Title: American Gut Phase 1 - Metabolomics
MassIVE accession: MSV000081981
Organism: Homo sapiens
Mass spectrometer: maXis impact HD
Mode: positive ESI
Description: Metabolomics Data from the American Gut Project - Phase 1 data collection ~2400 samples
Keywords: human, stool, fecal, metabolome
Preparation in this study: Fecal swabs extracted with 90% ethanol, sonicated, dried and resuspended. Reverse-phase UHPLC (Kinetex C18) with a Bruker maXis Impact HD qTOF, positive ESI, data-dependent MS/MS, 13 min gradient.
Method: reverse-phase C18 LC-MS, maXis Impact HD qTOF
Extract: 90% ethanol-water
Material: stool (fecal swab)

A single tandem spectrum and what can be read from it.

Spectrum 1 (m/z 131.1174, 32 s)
84.081 = 73 C5H10N+ (CH5NO lost); 84.958 = 66; 86.096 = 1000 C5H12N+ (CH3NO lost); 108.988 = 47; 112.072 = 95; 118.000 = 64
Annotation: Likely formula C6H14N2O ([M+H]+, ion C6H15N2O+). Confidence 0.91.
Possible structures for C6H14N2O [M+H]+ (probability): isoleucinamide, CCC(C)C(N)C(N)=O: 0.10; CC(C)CC(N)C(N)=O: 0.06; none of these: 0.84
